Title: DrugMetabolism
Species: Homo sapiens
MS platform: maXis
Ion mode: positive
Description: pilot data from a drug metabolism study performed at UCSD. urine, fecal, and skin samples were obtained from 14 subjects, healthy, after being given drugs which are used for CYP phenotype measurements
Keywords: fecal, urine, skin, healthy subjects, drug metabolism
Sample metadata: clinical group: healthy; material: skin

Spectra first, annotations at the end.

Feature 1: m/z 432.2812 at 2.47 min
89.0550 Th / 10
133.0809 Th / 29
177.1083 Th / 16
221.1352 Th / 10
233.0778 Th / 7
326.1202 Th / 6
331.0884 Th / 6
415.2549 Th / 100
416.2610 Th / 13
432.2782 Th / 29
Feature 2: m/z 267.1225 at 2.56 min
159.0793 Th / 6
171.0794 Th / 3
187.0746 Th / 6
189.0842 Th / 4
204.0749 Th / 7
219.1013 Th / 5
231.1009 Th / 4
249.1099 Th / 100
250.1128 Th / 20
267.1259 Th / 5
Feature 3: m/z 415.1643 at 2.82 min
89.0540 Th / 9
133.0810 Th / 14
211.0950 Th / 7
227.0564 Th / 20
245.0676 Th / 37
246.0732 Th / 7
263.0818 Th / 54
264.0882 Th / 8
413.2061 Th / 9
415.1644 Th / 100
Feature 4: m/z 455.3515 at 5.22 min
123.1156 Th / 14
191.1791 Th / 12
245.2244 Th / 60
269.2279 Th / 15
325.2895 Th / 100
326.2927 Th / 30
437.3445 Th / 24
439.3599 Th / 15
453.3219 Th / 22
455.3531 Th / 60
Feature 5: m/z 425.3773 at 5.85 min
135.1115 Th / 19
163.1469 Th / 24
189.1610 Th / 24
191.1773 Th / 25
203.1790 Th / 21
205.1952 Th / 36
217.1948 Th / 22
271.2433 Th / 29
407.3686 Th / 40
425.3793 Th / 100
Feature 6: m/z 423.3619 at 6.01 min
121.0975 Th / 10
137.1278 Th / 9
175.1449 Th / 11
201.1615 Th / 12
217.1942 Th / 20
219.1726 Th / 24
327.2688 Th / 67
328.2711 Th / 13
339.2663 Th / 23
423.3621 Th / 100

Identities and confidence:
1 (432.2812): The ion is C18H42NO10+. Another ion of the same compound would help confirm this.
Assigned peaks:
  221.1352 = C10H21O5+
  415.2549 = C18H39O10+ (NH3 lost)
  432.2782 = C18H42NO10+ (precursor)
2 (267.1225): Likely formula C14H18O5 ([M+H]+, ion C14H19O5+).
Assigned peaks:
  159.0793 = C11H11O+ (C3H8O4 lost)
  187.0746 = C12H11O2+ (C2H8O3 lost)
  219.1013 = C13H15O3+ (CH4O2 lost)
  249.1099 = C14H17O4+ (H2O lost)
3 (415.1643): Precursor ion composition C18H20FN8O3+; no structure assigned.
4 (455.3515): The ion is C30H47O3+.
Assigned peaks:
  123.1156 = C9H15+
  191.1791 = C14H23+
  245.2244 = C18H29+
  269.2279 = C20H29+ (C10H18O3 lost)
  325.2895 = C24H37+ (C6H10O3 lost)
  455.3531 = C30H47O3+ (precursor)
5 (425.3773): The ion is C30H49O+. Estimated probability 1.00.
Chance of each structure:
  26% Protopanaxadiol, CC(C)=CCCC(C)(O)C1CCC2(C)C1C(O)CC1C3(C)CCC(O)C(C)(C)C3CCC12C as [M+H-2H2O]+
  5% Faradiol, CC1=CCC2(C)C(O)CC3(C)C(CCC4C5(C)CCC(O)C(C)(C)C5CCC43C)C2C1C as [M+H-H2O]+
  4% Uvaol, CC1CCC2(CO)CCC3(C)C(=CCC4C5(C)CCC(O)C(C)(C)C5CCC43C)C2C1C as [M+H-H2O]+
  65% something else
Assigned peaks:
  163.1469 = C12H19+
  189.1610 = C14H21+
  191.1773 = C14H23+
  203.1790 = C15H23+
  205.1952 = C15H25+
  217.1948 = C16H25+
  271.2433 = C20H31+ (C10H18O lost)
  407.3686 = C30H47+ (H2O lost)
  425.3793 = C30H49O+ (precursor)
6 (423.3619): The ion is C30H47O+. Estimated probability 0.93.
Assigned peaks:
  201.1615 = C15H21+
  217.1942 = C16H25+
  219.1726 = C15H23O+
  327.2688 = C23H35O+ (C7H12 lost)
  339.2663 = C24H35O+ (C6H12 lost)
  423.3621 = C30H47O+ (precursor)
